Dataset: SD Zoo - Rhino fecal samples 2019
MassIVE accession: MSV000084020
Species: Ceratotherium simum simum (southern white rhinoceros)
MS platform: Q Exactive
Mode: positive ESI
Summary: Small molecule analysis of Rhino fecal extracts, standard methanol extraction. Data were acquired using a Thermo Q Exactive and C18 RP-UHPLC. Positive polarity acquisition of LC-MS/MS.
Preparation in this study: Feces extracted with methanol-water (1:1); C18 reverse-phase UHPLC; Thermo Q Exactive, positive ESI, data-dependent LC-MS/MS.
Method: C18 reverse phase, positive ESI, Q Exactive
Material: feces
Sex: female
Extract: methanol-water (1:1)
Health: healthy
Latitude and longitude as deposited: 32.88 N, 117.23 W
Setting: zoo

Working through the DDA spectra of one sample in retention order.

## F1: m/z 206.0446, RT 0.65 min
108.0440, 41 "C6H6NO+ loss of C4H2O3"
160.0388, 33
178.0496, 999 "C9H8NO3+ loss of CO"
179.0533, 37
206.0447, 778 "C10H8NO4+ (precursor)"
Likely formula C10H7NO4 ([M+H]+, ion C10H8NO4+). Confidence 0.87.
Chance of each structure for C10H7NO4 [M+H]+: xanthurenic acid, O=C(O)c1cc(O)c2cccc(O)c2n1, p=30%; 6-hydroxykynurenic acid, O=C(O)c1cc(=O)c2cc(O)ccc2[nH]1, p=4%; something else, p=66%

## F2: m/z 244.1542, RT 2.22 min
63.9061, 62
70.0654, 999 "C4H8N+ loss of C8H14O4"
84.0444, 70 "C4H6NO+ loss of C8H16O3"
86.0965, 207 "C5H12N+ loss of C7H10O4"
98.0539, 62
130.0861, 350 "C6H12NO2+ loss of C6H10O2"
140.8693, 68
197.1284, 125
227.0837, 119
244.1531, 463 "C12H22NO4+ (precursor)"
Composition C12H22NO4+; not identified further. Confidence 0.99.

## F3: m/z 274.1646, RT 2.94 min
86.0602, 999 "C4H8NO+ loss of C9H16O4"
87.0441, 31
97.1014, 79 "C7H13+ loss of C6H11NO5"
104.0704, 77 "C4H10NO2+ loss of C9H14O3"
107.0492, 34
119.0491, 40 "C8H7O+ loss of C5H17NO4"
125.0960, 47 "C8H13O+ loss of C5H11NO4"
135.0442, 71 "C8H7O2+ loss of C5H17NO3"
189.1119, 51 "C9H17O4+ loss of C4H7NO"
211.0752, 39
215.0702, 99
229.0858, 352
257.0804, 119
Likely formula C13H23NO5 ([M+H]+, ion C13H24NO5+). Likely class: Carboxylic acids and derivatives. Confidence 1.00.
Chance of each structure for C13H23NO5 [M+H]+: 9-(3-carboxypropylamino)-9-oxononanoic acid, O=C(O)CCCCCCCC(=O)NCCCC(=O)O (in silico), p=22%; something else, p=78%

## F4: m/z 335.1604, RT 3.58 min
69.9760, 48
150.0077, 55
229.1337, 99 "C14H17N2O+ loss of C3H6O4"
257.1284, 999 "C15H17N2O2+ loss of C2H6O3"
285.1233, 327 "C16H17N2O3+ loss of CH6O2"
303.1346, 442 "C16H19N2O4+ loss of CH4O"
Likely formula C17H22N2O5 ([M+H]+, ion C17H23N2O5+). Confidence 0.91.

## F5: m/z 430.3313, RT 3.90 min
98.0963, 30 "C6H12N+"
118.0863, 247 "C5H12NO2+"
119.0894, 80
142.8978, 27
430.3313, 999 "C27H44NO3+ (precursor)"
Composition C27H44NO3+; not identified further. Confidence 0.95.

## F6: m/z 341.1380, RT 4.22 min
221.0957, 104 "C16H13O+ loss of C4H8O4"
225.0911, 105 "C15H13O2+ loss of C5H8O3"
249.0910, 175 "C17H13O2+ loss of C3H8O3"
253.0854, 145 "C16H13O3+ loss of C4H8O2"
267.1012, 382 "C17H15O3+ loss of C3H6O2"
267.1274, 39
268.1045, 31
277.0858, 65 "C18H13O3+ loss of C2H8O2"
295.0962, 999 "C18H15O4+ loss of C2H6O"
296.0982, 93
341.1367, 50 "C20H21O5+ (precursor)"
Composition C20H21O5+; not identified further. Confidence 1.00.

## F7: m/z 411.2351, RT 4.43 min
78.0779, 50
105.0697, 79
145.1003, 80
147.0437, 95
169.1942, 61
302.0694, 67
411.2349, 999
No annotation.

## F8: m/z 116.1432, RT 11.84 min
56.0500, 20
59.0608, 31
70.0654, 29
72.0558, 15
72.0810, 19 "C4H10N+ loss of C3H8"
73.0765, 24
74.0602, 27
74.0967, 407 "C4H12N+ loss of C3H6"
74.9377, 24
75.0552, 13
75.1001, 15
98.0712, 68
98.0964, 18
116.1433, 999 "C7H18N+ (precursor)"
Likely formula C7H17N ([M+H]+, ion C7H18N+). Confidence 0.91.
